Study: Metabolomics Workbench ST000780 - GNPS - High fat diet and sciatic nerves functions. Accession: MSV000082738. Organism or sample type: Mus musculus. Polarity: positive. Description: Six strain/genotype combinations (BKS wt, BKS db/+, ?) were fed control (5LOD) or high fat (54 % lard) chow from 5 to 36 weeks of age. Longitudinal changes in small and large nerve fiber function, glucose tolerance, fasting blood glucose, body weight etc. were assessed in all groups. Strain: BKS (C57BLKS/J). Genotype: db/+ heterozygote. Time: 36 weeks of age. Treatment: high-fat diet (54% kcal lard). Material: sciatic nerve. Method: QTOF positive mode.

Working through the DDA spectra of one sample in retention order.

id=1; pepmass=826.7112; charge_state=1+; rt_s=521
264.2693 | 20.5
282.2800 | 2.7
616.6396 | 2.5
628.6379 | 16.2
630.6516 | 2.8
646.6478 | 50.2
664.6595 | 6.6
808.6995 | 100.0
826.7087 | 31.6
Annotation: C49H96NO8+; most likely C49H95NO8 as [M+H]+. No structure assigned. Likely class: Sphingolipids.
Assigned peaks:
  264.2693: C18H34N+
  628.6379: C43H82NO+
  646.6478: C43H84NO2+
  664.6595: C43H86NO3+
  808.6995: C49H94NO7+ loss of H2O
  826.7087: C49H96NO8+ (precursor)

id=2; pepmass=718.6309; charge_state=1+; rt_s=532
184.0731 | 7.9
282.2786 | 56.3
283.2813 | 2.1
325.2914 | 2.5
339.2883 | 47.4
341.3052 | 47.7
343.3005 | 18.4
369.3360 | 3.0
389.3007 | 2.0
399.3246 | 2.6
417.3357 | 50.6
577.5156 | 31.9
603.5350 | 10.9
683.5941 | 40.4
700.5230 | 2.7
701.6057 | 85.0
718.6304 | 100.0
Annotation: Formula only (level 4): ion C45H84NO5+; adduct uncertain.
Assigned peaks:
  282.2786: C18H36NO+
  339.2883: C21H39O3+
  341.3052: C21H41O3+
  343.3005: C24H39O+
  417.3357: C27H45O3+
  603.5350: C39H71O4+
  701.6057: C45H81O5+ loss of NH3
  718.6304: C45H84NO5+ (precursor)

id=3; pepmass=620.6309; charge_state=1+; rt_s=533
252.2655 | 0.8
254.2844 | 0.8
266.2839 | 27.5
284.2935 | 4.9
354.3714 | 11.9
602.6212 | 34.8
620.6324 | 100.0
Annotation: The ion is C41H82NO2+.
Chance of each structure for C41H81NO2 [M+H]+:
  CCCCCCCCCCCCCC=CC(O)C(C)NC(=O)CCCCCCCCCCCCCCCCCCCCCC (in silico) (0.21)
  none of these (0.79)
Assigned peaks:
  266.2839: C18H36N+
  602.6212: C41H80NO+ loss of H2O
  620.6324: C41H82NO2+ (precursor)

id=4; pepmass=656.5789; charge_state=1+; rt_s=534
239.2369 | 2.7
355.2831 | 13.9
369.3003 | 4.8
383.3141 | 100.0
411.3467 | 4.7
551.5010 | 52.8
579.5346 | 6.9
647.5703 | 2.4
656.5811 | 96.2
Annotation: C39H78NO6+; most likely C39H74O6 as [M+NH4]+. No structure assigned.
Assigned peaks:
  355.2831: C21H39O4+
  369.3003: C22H41O4+
  383.3141: C23H43O4+
  411.3467: C25H47O4+
  579.5346: C37H71O4+ loss of C2H7NO2
  656.5811: C39H78NO6+ (precursor)

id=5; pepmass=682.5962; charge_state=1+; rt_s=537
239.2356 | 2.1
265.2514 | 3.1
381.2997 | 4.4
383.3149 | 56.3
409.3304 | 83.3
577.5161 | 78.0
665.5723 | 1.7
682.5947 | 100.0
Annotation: C41H80NO6+; most likely C41H76O6 as [M+NH4]+. No structure assigned.
Assigned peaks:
  381.2997: C23H41O4+
  383.3149: C23H43O4+
  409.3304: C25H45O4+
  682.5947: C41H80NO6+ (precursor)

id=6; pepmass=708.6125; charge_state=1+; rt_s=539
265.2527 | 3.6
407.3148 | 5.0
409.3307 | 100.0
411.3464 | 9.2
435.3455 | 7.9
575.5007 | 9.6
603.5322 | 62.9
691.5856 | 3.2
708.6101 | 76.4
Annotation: C43H82NO6+; most likely C43H78O6 as [M+NH4]+. No structure assigned.
Assigned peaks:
  407.3148: C25H43O4+
  409.3307: C25H45O4+
  411.3464: C25H47O4+
  435.3455: C27H47O4+
  603.5322: C39H71O4+
  708.6101: C43H82NO6+ (precursor)

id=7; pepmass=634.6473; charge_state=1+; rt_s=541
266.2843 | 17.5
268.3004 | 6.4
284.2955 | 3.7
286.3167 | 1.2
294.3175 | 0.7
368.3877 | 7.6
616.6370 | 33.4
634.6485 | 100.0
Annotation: The ion is C42H84NO2+.
Assigned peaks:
  266.2843: C18H36N+
  268.3004: C18H38N+
  284.2955: C18H38NO+
  368.3877: C24H50NO+
  616.6370: C42H82NO+ loss of H2O
  634.6485: C42H84NO2+ (precursor)

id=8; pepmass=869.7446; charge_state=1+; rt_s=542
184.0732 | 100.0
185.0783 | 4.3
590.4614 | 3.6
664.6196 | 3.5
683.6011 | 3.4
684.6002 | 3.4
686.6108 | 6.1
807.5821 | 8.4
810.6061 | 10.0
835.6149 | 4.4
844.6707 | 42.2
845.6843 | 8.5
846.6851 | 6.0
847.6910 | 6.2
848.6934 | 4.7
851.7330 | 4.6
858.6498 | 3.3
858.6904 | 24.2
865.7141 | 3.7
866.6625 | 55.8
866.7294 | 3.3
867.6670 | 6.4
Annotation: SM 46:2;O2, C51H101N2O6P, [M+H]+; sphingomyelin by its class-specific fragments.
Assigned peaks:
  184.0732: C5H15NO4P+
  851.7330: C51H100N2O5P+ loss of H2O

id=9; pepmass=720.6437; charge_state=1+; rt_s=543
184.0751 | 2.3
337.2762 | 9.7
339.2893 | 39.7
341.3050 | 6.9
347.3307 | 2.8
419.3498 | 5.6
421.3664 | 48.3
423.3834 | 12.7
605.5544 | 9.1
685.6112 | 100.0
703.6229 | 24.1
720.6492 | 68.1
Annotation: C45H86NO5+; most likely C45H82O5 as [M+NH4]+. No structure assigned.
Assigned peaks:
  339.2893: C21H39O3+
  341.3050: C21H41O3+
  421.3664: C27H49O3+
  423.3834: C27H51O3+
  685.6112: C45H81O4+ loss of H2O + NH3
  703.6229: C45H83O5+ loss of NH3
  720.6492: C45H86NO5+ (precursor)

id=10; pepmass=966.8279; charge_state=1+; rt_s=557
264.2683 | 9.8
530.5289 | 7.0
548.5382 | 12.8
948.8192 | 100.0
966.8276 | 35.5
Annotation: C58H112NO9+; most likely C58H111NO9 as [M+H]+. No structure assigned.
Chance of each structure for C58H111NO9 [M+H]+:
  CCCCCCCCCCCCCC=CC(O)C(COC1OC(CO)C(O)C(O)C1OC(=O)CCCCCCCCCCCCCCC)NC(=O)CCCCCCCCCCCCCCCCC (in silico) (0.17)
  CCCCCCCCCCCCCC=CC(O)C(COC1OC(COC(=O)CCCCCCCCCCCCCCC)C(O)C(O)C1O)NC(=O)CCCCCCCCCCCCCCCCC (in silico) (0.03)
  none of these (0.80)
Assigned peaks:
  264.2683: C18H34N+
  548.5382: C36H70NO2+
  948.8192: C58H110NO8+ loss of H2O
  966.8276: C58H112NO9+ (precursor)

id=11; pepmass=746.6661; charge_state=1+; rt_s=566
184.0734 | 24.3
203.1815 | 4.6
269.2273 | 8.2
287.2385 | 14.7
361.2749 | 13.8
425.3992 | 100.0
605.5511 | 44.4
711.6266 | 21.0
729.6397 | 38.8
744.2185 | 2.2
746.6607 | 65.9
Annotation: DG 20:4_24:0, C47H84O5, [M+NH4]+; diacylglycerol by its class-specific fragments. Chain lengths come from the fragments; sn-positions and double-bond positions are open.
Assigned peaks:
  269.2273: C20H29+
  287.2385: C20H31O+
  361.2749: C23H37O3+
  425.3992: C27H53O3+
  605.5511: C39H73O4+
  711.6266: C47H83O4+ loss of H2O + NH3
  729.6397: C47H85O5+ loss of NH3
  746.6607: C47H88NO5+ (precursor)

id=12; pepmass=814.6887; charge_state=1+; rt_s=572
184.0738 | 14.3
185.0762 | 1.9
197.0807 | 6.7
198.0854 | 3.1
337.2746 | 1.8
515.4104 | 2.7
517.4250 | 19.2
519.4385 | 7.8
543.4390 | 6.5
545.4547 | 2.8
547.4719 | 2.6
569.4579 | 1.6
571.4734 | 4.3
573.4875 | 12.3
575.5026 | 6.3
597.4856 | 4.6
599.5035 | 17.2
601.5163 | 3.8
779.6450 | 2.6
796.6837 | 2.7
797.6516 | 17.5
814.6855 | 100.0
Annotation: Formula only (level 4): ion C51H92NO6+; adduct uncertain.
Assigned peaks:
  184.0738: C9H12O4+•
  197.0807: C10H13O4+
  337.2746: C21H37O3+
  515.4104: C33H55O4+
  517.4250: C33H57O4+
  543.4390: C35H59O4+
  545.4547: C35H61O4+
  547.4719: C35H63O4+
  569.4579: C37H61O4+
  571.4734: C37H63O4+
  573.4875: C37H65O4+
  575.5026: C37H67O4+
  597.4856: C39H65O4+
  599.5035: C39H67O4+
  796.6837: C51H90NO5+ loss of H2O
  814.6855: C51H92NO6+ (precursor)

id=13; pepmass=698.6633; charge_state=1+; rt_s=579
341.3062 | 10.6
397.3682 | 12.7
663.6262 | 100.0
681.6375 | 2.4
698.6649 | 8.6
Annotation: Tentative composition C43H88NO5+.
Assigned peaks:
  341.3062: C21H41O3+
  397.3682: C25H49O3+
  663.6262: C43H83O4+ loss of H2O + NH3
  698.6649: C43H88NO5+ (precursor)

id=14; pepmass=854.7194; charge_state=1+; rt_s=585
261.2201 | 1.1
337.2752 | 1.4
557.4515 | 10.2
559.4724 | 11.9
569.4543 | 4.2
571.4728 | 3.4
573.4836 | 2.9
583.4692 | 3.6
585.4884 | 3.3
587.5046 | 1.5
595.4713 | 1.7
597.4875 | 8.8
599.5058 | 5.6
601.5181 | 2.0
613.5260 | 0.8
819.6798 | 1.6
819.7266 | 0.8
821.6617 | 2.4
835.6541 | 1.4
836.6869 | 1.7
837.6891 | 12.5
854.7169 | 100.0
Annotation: Level 4: C54H96NO6+.
Assigned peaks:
  337.2752: C21H37O3+
  559.4724: C36H63O4+
  569.4543: C37H61O4+
  571.4728: C37H63O4+
  585.4884: C38H65O4+
  587.5046: C38H67O4+
  595.4713: C39H63O4+
  597.4875: C39H65O4+
  599.5058: C39H67O4+
  601.5181: C39H69O4+
  836.6869: C54H92O6+•
  854.7169: C54H96NO6+ (precursor)

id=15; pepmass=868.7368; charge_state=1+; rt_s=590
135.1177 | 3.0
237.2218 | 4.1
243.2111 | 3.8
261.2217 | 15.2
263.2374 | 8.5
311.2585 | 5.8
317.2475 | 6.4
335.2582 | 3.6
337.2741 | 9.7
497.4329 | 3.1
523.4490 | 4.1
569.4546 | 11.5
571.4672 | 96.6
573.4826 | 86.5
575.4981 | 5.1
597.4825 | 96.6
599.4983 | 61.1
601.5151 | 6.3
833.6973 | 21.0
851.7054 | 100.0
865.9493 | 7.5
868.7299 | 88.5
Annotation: Level 4: C55H98NO6+.
Assigned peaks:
  237.2218: C16H29O+
  261.2217: C18H29O+
  263.2374: C18H31O+
  311.2585: C19H35O3+
  317.2475: C21H33O2+
  337.2741: C21H37O3+
  523.4490: C36H59O2+
  569.4546: C37H61O4+
  868.7299: C55H98NO6+ (precursor)

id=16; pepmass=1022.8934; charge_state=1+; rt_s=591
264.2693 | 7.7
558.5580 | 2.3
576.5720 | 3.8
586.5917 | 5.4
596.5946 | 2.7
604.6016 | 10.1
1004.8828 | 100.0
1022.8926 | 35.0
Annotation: C62H120NO9+; most likely C62H119NO9 as [M+H]+. No structure assigned.
Chance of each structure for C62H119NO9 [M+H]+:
  CCCCCCCCCCCCCC=CC(O)C(COC1OC(CO)C(O)C(O)C1OC(=O)CCCCCCCCCCCCCCC)NC(=O)CCCCCCCCCCCCCCCCCCCCC (in silico) (0.20)
  CCCCCCCCCCCCCC=CC(O)C(COC1OC(COC(=O)CCCCCCCCCCCCCCC)C(O)C(O)C1O)NC(=O)CCCCCCCCCCCCCCCCCCCCC (in silico) (0.04)
  none of these (0.76)
Assigned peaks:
  264.2693: C18H34N+
  586.5917: C40H76NO+
  604.6016: C40H78NO2+
  1004.8828: C62H118NO8+ loss of H2O
  1022.8926: C62H120NO9+ (precursor)

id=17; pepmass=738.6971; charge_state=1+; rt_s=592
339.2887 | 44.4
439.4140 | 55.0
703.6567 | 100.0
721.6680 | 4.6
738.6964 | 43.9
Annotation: Head-group and chain ions give diacylglycerol: DG 18:1_25:0, C46H88O5, [M+NH4]+.
Assigned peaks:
  339.2887: C21H39O3+
  439.4140: C28H55O3+
  721.6680: C46H89O5+ loss of NH3
  738.6964: C46H92NO5+ (precursor)

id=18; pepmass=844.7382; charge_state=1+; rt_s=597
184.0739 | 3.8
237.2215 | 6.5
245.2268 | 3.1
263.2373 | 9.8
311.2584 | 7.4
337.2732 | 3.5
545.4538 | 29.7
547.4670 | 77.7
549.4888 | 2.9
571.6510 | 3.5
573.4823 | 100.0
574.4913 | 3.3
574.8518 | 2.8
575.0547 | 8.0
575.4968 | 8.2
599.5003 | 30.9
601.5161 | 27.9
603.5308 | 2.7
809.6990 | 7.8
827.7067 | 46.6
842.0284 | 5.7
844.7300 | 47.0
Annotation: [M+NH4]+ of TG 50:4, C53H94O6 (rule-based lipid annotation).
Assigned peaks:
  237.2215: C16H29O+
  263.2373: C18H31O+
  311.2584: C19H35O3+
  809.6990: C53H93O5+ loss of H2O + NH3

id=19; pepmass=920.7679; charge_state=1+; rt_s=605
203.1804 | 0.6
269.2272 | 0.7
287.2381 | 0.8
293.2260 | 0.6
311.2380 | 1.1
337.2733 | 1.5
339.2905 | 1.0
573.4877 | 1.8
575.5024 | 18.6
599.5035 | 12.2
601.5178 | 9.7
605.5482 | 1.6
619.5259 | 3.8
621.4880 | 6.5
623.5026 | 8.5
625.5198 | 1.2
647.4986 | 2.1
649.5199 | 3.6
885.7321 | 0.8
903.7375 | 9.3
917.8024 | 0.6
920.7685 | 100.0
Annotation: The ion is C59H102NO6+.
Assigned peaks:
  287.2381: C20H31O+
  311.2380: C22H31O+
  337.2733: C21H37O3+
  339.2905: C21H39O3+
  573.4877: C37H65O4+
  575.5024: C37H67O4+
  599.5035: C39H67O4+
  601.5178: C39H69O4+
  605.5482: C39H73O4+
  621.4880: C41H65O4+
  623.5026: C41H67O4+
  625.5198: C41H69O4+
  649.5199: C43H69O4+
  885.7321: C59H97O5+ loss of H2O + NH3
  920.7685: C59H102NO6+ (precursor)

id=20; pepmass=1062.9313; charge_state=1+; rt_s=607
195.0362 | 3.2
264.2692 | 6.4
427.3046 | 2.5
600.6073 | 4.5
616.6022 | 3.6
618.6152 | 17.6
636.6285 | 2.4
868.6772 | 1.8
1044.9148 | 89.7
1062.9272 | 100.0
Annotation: C65H124NO9+; most likely C65H123NO9 as [M+H]+. No structure assigned.
Chance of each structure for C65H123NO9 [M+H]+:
  CCCCCCC=CCCCCCCCCCC(=O)OC1C(OCC(NC(=O)CCCCCCCCCCCCCCCCCCCCCC)C(O)C=CCCCCCCCCCCCCC)OC(CO)C(O)C1O (in silico) (0.09)
  CCCCCCCCC=CCCCCCCCC(=O)OCC1OC(OCC(NC(=O)CCCCCCCCCCCCCCCCCCCCCC)C(O)C=CCCCCCCCCCCCCC)C(O)C(O)C1O (in silico) (0.04)
  none of these (0.87)
Assigned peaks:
  264.2692: C18H34N+
  600.6073: C41H78NO+
  1044.9148: C65H122NO8+ loss of H2O
  1062.9272: C65H124NO9+ (precursor)

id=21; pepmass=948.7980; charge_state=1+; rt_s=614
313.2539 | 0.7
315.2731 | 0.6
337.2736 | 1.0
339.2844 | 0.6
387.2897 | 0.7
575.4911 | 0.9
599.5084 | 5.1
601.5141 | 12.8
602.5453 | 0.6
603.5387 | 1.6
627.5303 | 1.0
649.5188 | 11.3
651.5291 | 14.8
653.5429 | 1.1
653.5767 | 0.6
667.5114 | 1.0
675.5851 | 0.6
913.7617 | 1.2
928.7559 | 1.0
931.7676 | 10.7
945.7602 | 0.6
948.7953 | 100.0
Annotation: Level 4: C61H106NO6+.
Assigned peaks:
  313.2539: C22H33O+
  337.2736: C21H37O3+
  387.2897: C25H39O3+
  599.5084: C42H65NO+•
  649.5188: C43H69O4+
  913.7617: C61H101O5+ loss of H2O + NH3
  948.7953: C61H106NO6+ (precursor)

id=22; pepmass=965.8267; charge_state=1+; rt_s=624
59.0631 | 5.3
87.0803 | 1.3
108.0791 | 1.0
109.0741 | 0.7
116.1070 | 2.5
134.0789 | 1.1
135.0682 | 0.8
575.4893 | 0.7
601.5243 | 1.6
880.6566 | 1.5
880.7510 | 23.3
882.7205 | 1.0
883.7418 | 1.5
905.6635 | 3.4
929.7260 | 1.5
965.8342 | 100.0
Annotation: The ion is C61H109N2O6+. Another ion of the same compound would help confirm this.
Assigned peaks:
  87.0803: C5H11O+
  116.1070: C6H14NO+
  965.8342: C61H109N2O6+ (precursor)

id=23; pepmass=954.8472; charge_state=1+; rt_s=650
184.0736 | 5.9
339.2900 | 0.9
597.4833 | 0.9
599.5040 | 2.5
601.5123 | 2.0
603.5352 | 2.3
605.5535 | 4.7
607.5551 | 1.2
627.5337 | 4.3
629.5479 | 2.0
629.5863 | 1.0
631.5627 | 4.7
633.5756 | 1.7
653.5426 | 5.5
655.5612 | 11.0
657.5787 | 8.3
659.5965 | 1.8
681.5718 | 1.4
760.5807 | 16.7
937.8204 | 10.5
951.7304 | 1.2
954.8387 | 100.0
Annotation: Level 4: C61H112NO6+.
Assigned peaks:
  184.0736: C9H12O4+•
  339.2900: C21H39O3+
  599.5040: C39H67O4+
  603.5352: C39H71O4+
  627.5337: C41H71O4+
  629.5479: C41H73O4+
  629.5863: C42H77O3+
  653.5426: C42H71NO4+•
  659.5965: C43H79O4+
  937.8204: C61H109O6+ loss of NH3
  954.8387: C61H112NO6+ (precursor)

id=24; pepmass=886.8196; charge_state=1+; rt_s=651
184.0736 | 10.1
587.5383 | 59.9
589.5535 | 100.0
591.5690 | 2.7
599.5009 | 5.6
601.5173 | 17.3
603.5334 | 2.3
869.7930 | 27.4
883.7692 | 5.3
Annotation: Tentative composition C57H108NO5+.
Assigned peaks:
  184.0736: C9H12O4+•
  587.5383: C39H71O3+
  589.5535: C39H73O3+
  601.5173: C39H69O4+
  869.7930: C57H105O5+ loss of NH3

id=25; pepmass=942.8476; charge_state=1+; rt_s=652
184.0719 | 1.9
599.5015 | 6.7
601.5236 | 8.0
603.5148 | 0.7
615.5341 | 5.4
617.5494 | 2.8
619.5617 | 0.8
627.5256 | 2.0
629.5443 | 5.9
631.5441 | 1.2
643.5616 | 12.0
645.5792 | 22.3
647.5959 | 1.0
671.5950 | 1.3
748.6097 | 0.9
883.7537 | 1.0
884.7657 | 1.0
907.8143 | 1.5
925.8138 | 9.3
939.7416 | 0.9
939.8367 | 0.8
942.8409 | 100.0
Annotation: Level 4: C60H112NO6+.
Assigned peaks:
  599.5015: C39H67O4+
  615.5341: C40H71O4+
  617.5494: C40H73O4+
  645.5792: C42H77O4+
  647.5959: C42H79O4+
  671.5950: C44H79O4+
  907.8143: C60H107O5+ loss of H2O + NH3
  942.8409: C60H112NO6+ (precursor)
